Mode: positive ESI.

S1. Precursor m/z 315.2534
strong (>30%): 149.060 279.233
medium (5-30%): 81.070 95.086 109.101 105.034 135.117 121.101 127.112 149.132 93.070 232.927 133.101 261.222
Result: Level 3: C18H34O4 | [M+H]+ | FA 18:1;O2 or isomer. The places of the oxygens and of any double bond are not determined. tR 448 s.

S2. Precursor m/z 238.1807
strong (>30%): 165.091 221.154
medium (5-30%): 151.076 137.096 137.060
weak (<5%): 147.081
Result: Ion formula C14H24NO2+; adduct and structure open. (p = 1.00). tR 542 s.

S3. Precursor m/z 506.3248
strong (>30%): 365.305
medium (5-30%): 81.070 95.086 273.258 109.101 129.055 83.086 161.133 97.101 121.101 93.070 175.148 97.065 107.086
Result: Assigned ions: 365.305 C23H41O3+, 273.258 C20H33+, 129.055 C6H9O3+, 109.101 C8H13+, 95.086 C7H11+, 81.070 C6H9+. Lipid: LPE 20:2 (C25H48NO7P, [M+H]+). tR 564 s.

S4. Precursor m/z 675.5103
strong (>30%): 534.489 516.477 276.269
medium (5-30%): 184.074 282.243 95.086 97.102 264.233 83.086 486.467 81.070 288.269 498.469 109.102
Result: Fragments: 534.489 C34H64NO3+, 516.477 C34H62NO2+, 276.269 C19H34N+, 184.074 C5H15NO4P+. Ion formula C36H72N2O7P+; adduct and structure open. Likely class: Organic phosphoric acids and derivatives. (p = 0.92). tR 581 s.

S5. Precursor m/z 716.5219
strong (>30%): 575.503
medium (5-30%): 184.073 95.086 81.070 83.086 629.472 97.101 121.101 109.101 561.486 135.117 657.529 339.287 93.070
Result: Assigned ions: 575.503 C37H67O4+, 184.073 C5H15NO4P+, 97.101 C7H13+, 95.086 C7H11+, 83.086 C6H11+, 81.070 C6H9+. Ion formula C39H75NO8P+; adduct and structure open. Likely class: Glycerophospholipids. (p = 1.00). tR 583 s.

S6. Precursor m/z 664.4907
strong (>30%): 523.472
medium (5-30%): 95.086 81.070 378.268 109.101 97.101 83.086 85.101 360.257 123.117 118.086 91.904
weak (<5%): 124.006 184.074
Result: Level 3: PE 30:0 | C35H70NO8P | [M+H]+. tR 583 s.

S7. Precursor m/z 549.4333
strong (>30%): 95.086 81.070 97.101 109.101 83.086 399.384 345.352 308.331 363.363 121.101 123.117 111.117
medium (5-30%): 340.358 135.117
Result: Fragment formulas: 95.086 C7H11+, 81.070 C6H9+. Likely formula C30H60O8 ([M+H]+, ion C30H61O8+). (p = 0.95). tR 585 s.

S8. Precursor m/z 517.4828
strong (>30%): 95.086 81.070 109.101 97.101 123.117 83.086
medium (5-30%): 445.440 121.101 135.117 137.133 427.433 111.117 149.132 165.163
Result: Likely formula C31H64O5 ([M+H]+, ion C31H65O5+). Likely class: Fatty Acyls. (p = 0.97). tR 591 s.

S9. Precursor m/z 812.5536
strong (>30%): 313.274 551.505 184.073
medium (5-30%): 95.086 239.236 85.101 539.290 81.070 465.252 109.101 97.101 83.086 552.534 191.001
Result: Main product ions: 551.505 C35H67O4+, 539.290 C25H47O10S+, 313.274 C19H37O3+, 239.236 C16H31O+, 95.086 C7H11+, 85.101 C6H13+. [M+NH4]+ of SQDG 16:0_16:0, C41H78O12S (rule-based lipid annotation). tR 592 s.

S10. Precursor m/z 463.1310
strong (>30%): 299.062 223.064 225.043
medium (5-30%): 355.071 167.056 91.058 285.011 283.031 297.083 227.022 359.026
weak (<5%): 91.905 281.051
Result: Ion formula C23H22F3N2O3S+; adduct and structure open. (p = 0.92). tR 603 s.

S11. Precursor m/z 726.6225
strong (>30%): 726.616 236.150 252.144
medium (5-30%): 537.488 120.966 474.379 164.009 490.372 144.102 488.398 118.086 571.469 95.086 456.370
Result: [M+H]+ of DGTS 33:0, C43H83NO7 (rule-based lipid annotation). Sum composition; the individual chains are not resolved. tR 607 s.

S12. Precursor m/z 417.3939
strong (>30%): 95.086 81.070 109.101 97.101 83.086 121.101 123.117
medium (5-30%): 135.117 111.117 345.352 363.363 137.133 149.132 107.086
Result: Likely formula C25H52O4 ([M+H]+, ion C25H53O4+). Likely class: Fatty Acyls. (p = 0.97). tR 608 s.

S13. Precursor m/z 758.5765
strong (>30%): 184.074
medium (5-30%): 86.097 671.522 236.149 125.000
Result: Assigned ions: 236.149 C10H22NO5+, 184.074 C5H15NO4P+, 86.097 C5H12N+. [M+H]+ of PC 34:2, C42H80NO8P. (p = 0.98). tR 622 s.

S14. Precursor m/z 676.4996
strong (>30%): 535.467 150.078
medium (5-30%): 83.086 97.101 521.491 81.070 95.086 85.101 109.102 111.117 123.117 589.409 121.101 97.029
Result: Main product ions: 150.078 C5H12NO4+, 83.086 C6H11+. Likely formula C36H70NO8P ([M+H]+, ion C36H71NO8P+). (p = 0.95). tR 622 s.

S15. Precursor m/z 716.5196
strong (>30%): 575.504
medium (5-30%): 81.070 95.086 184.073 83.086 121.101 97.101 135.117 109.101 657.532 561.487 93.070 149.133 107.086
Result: Fragments: 575.504 C37H67O4+, 184.073 C5H15NO4P+, 121.101 C9H13+, 95.086 C7H11+, 83.086 C6H11+, 81.070 C6H9+. Ion formula C39H75NO8P+; adduct and structure open. (p = 1.00). tR 626 s.

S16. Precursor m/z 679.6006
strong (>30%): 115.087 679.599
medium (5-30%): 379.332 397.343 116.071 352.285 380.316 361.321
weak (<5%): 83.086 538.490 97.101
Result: Assigned ions: 397.343 C23H45N2O3+, 380.316 C23H42NO3+, 379.332 C23H43N2O2+, 352.285 C21H38NO3+, 116.071 C5H10NO2+, 115.087 C5H11N2O+. Likely formula C41H78N2O5 ([M+H]+, ion C41H79N2O5+). Likely class: Carboxylic acids and derivatives. (p = 0.97). tR 628 s.
Structure candidates for C41H78N2O5 [M+H]+, most likely first: CCCCCCCCC=CCCCCCCCC(=O)OC(CCCCCCCCCCCCCCC)CC(=O)NC(CCCN)C(=O)O (in silico): 10% | CCCCCCCCC=CCCCCCCCC(=O)OC(CCCCCCCCC)CCCCCCCC(=O)NC(CCCN)C(=O)O: 10% | none of these: 80%

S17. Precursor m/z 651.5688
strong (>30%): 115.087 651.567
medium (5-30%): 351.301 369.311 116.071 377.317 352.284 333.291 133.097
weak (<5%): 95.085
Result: Fragment formulas: 369.311 C21H41N2O3+, 116.071 C5H10NO2+, 115.087 C5H11N2O+. Likely formula C39H74N2O5 ([M+H]+, ion C39H75N2O5+). Likely class: Carboxylic acids and derivatives. (p = 0.98). tR 637 s.
Structure candidates for C39H74N2O5 [M+H]+, most likely first: CCCCCCCCC=CCCCCCCCC(=O)OC(CCCCCCCCCCCCC)CC(=O)NC(CCCN)C(=O)O (in silico): 9% | CCCCCCCCC=CCCCCCCCC(=O)OC(CCCCCCCC)CCCCCCC(=O)NC(CCCN)C(=O)O: 7% | none of these: 84%

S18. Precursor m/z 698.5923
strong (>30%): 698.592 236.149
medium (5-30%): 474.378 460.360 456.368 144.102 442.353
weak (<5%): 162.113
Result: Fragments: 474.378 C26H52NO6+, 236.149 C10H22NO5+. [M+H]+ of DGTS 31:0, C41H79NO7 (rule-based lipid annotation). tR 644 s.

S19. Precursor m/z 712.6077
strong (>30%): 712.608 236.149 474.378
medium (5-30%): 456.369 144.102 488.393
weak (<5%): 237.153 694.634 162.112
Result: DGTS or DGTA betaine lipid; DGTS 32:0; C42H81NO7; [M+H]+. tR 657 s.

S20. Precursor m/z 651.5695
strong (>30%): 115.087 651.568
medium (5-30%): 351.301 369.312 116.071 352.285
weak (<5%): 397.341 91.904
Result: Fragment formulas: 351.301 C21H39N2O2+, 115.087 C5H11N2O+. Likely formula C39H74N2O5 ([M+H]+, ion C39H75N2O5+). (p = 0.98). tR 666 s.
Structure candidates for C39H74N2O5 [M+H]+, most likely first: CCCCCCCCC=CCCCCCCCC(=O)OC(CCCCCCCCCCCCC)CC(=O)NC(CCCN)C(=O)O (in silico): 9% | CCCCCCCCC=CCCCCCCCC(=O)OC(CCCCCCCC)CCCCCCC(=O)NC(CCCN)C(=O)O: 7% | none of these: 84%

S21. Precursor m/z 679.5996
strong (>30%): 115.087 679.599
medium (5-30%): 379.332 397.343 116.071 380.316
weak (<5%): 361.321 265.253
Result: Likely formula C41H78N2O5 ([M+H]+, ion C41H79N2O5+). Likely class: Carboxylic acids and derivatives. (p = 0.98). tR 692 s.
Structure candidates for C41H78N2O5 [M+H]+, most likely first: CCCCCCCCC=CCCCCCCCC(=O)OC(CCCCCCCCCCCCCCC)CC(=O)NC(CCCN)C(=O)O (in silico): 10% | CCCCCCCCC=CCCCCCCCC(=O)OC(CCCCCCCCC)CCCCCCCC(=O)NC(CCCN)C(=O)O: 10% | none of these: 80%

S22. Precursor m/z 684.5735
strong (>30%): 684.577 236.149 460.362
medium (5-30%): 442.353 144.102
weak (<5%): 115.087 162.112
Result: Likely formula C40H77NO7 ([M+H]+, ion C40H78NO7+). Likely class: Glycerolipids. (p = 0.97). tR 729 s.

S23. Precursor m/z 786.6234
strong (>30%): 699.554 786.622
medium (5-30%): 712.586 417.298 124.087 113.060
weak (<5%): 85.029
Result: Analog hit: DGTS 36:6 | [M+H]+ | delta +30.0470 | +C2H6. So [M+H]+ of C48H83NO7. The formula is firmer than the structure. tR 746 s.

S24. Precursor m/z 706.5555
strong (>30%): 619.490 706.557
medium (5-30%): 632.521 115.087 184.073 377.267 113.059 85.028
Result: Best ion formula, uncertain: C40H77NNaO7+. tR 790 s.

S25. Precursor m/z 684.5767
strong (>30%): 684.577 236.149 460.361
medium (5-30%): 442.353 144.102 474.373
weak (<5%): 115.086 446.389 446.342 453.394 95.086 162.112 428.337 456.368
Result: DGTS or DGTA betaine lipid; DGTS 30:0; C40H77NO7; [M+H]+. tR 792 s.

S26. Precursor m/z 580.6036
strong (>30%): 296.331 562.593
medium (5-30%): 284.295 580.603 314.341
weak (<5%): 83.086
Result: Fragments: 562.593 C38H76NO+, 296.331 C20H42N+. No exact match. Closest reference: Cer 38:0;O2 ([M+H]+ 596.5976), shifted by -15.9949 (-O). Formula C38H77NO2, [M+H]+. The scaffold is a hypothesis. tR 792 s.

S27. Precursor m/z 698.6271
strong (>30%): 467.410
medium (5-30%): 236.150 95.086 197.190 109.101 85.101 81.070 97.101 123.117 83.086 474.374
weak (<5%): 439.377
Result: Main product ions: 467.410 C29H55O4+, 236.150 C10H22NO5+. [M+NH4]+ of TG 39:0, C42H80O6 (rule-based lipid annotation). tR 809 s.

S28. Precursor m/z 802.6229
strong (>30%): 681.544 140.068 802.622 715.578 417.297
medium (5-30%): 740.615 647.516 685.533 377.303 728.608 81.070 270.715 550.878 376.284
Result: Not annotated. tR 813 s.

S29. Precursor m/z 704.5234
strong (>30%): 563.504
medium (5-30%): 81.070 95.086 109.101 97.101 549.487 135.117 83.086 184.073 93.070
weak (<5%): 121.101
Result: Fragment formulas: 563.504 C36H67O4+, 109.101 C8H13+, 95.086 C7H11+, 81.070 C6H9+. Ion formula C38H75NO8P+; adduct and structure open. Likely class: Glycerophospholipids. (p = 1.00). tR 825 s.

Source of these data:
MS platform: Q Exactive
Run type: blank
Data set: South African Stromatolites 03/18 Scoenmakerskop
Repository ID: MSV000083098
